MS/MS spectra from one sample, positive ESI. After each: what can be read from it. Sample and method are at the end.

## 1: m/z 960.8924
95.0852	253	C7H11+
97.1009	95	C7H13+
109.1010	196	C8H13+
121.1010	77	C9H13+
123.1167	137	C9H15+
137.1324	81	C10H17+
263.2367	150	C18H31O+
575.5026	736	C37H67O4+
603.5344	511	C39H71O4+
659.5967	358	C43H79O4+
661.6124	379	C43H81O4+
663.6278	999	C43H83O4+
687.6284	655	C45H83O4+
689.6452	74	C45H85O4+
Lipid: TG 58:2 (C61H114O6, [M+NH4]+). RT 30.1 min.

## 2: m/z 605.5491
95.0853	314	C7H11+
97.1010	176	C7H13+
109.1011	220	C8H13+
111.1167	97	C8H15+
121.1012	138	C9H13+
123.1168	115	C9H15+
135.1169	138	C10H15+
137.1325	54	C10H17+
149.1326	73	C11H17+
151.1482	45	C11H19+
247.2419	76	C18H31+
265.2528	171	C18H33O+
267.2685	68	C18H35O+
605.5499	999	precursor
Composition C39H73O4+; not identified further. Likely class: Glycerolipids. Confidence 0.96. RT 28.7 min.

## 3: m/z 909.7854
265.2529	23	C18H33O+
577.5200	39	C37H69O4+
599.5021	43
603.5357	74	C39H71O4+
604.5385	29
605.5504	170
606.5548	64
625.5171	92	C39H70NaO4+
626.5214	36
627.5325	181
628.5370	69
631.5660	36
653.5490	42	C41H74NaO4+
909.7885	999	precursor
Likely formula C57H106O6 ([M+Na]+, ion C57H106NaO6+). Confidence 0.96. RT 28.6 min.

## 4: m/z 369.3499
95.0853	51	C7H11+
109.1010	61	C8H13+
135.1168	107	C10H15+
147.1169	125	C11H15+
149.1326	62	C11H17+
161.1325	142	C12H17+
175.1481	73	C13H19+
189.1639	49	C14H21+
203.1793	44	C15H23+
215.1794	55	C16H23+
243.2107	54	C18H27+
257.2266	45	C19H29+
259.2420	56	C19H31+
369.3513	999	precursor
Composition C27H45+; not identified further. Confidence 1.00. RT 29.2 min.

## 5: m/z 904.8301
95.0854	130	C7H11+
97.1010	60	C7H13+
109.1011	99	C8H13+
111.1168	45	C8H15+
121.1013	65	C9H13+
123.1169	50	C9H15+
135.1170	72	C10H15+
247.2422	47	C18H31+
265.2531	172	C18H33O+
293.2844	45	C20H37O+
577.5201	294	C37H69O4+
603.5356	397	C39H71O4+
605.5505	999	C39H73O4+
631.5667	281	C41H75O4+
Lipid: TG 54:2 (C57H106O6, [M+NH4]+). RT 28.6 min.

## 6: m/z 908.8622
95.0852	102	C7H11+
97.1010	55	C7H13+
109.1009	105	C8H13+
123.1168	72	C9H15+
137.1327	39
267.2683	72	C18H35O+
523.4711	93	C33H63O4+
551.5033	124	C35H67O4+
579.5329	156	C37H71O4+
603.5347	58
607.5657	999	C39H75O4+
625.5134	51
635.5970	439	C41H79O4+
663.6277	93	C43H83O4+
Lipid: TG 54:0 (C57H110O6, [M+NH4]+). RT 30.2 min.

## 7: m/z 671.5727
95.0853	22
109.1010	25
135.1168	28
147.1168	58
161.1326	51	C12H17+
175.1485	25
303.2294	966	C18H32NaO2+
369.3512	161	C27H45+
671.5734	999	precursor
Tentative: CE 18:2 (C45H76O2, [M+Na]+). Double-bond position and branching are not determined. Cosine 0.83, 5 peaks. RT 29.0 min.

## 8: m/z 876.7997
95.0853	137	C7H11+
97.1009	59	C7H13+
109.1010	105	C8H13+
121.1012	76	C9H13+
123.1168	50	C9H15+
135.1169	72	C10H15+
149.1326	43	C11H17+
239.2370	60	C16H31O+
247.2425	53	C18H31+
265.2526	178	C18H33O+
575.5037	49	C37H67O4+
577.5187	999	C37H69O4+
579.5320	56	C37H71O4+
603.5341	583	C39H71O4+
triacylglycerol; TG 52:2; C55H102O6; [M+NH4]+. Sum composition; the individual chains are not resolved. RT 29.8 min.

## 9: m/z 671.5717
109.1009	23
135.1169	27
147.1168	47
149.1323	21
161.1326	41	C12H17+
303.2294	943	C18H32NaO2+
369.3512	167	C27H45+
671.5735	999	precursor
C45H76O2, seen as [M+Na]+: CE 18:2. The chain is known only by its carbons and double bonds. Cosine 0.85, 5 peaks. RT 28.5 min.

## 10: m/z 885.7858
95.0853	14	C7H11+
109.1011	13	C8H13+
267.2686	12	C18H35O+
551.5032	15
573.4844	11	C35H66NaO4+
579.5346	197
580.5387	33
601.5163	179	C37H70NaO4+
602.5200	26
607.5660	120
608.5703	18
629.5476	104	C39H74NaO4+
630.5522	18
885.7872	999	precursor
Likely formula C55H106O6 ([M+Na]+, ion C55H106NaO6+). Confidence 0.99. RT 29.3 min.

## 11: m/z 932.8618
547.4634	42
575.5183	574
577.5221	122
579.5285	26
603.5399	814
605.5377	222	C38H71NO4+•
607.5947	46
631.5867	704	C38H79O6+
633.6042	999
635.6179	887
659.5984	685	C43H79O4+
661.6110	102	C43H81O4+
687.7087	36
915.8188	230
Composition C59H114NO6+; not identified further. Likely class: Glycerolipids. Confidence 0.96. RT 29.4 min.

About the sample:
Source: Homo sapiens
MS platform: LTQ Velos ETD
Method: LC-MS/MS lipidomics, positive mode
Material: blood plasma
Clinical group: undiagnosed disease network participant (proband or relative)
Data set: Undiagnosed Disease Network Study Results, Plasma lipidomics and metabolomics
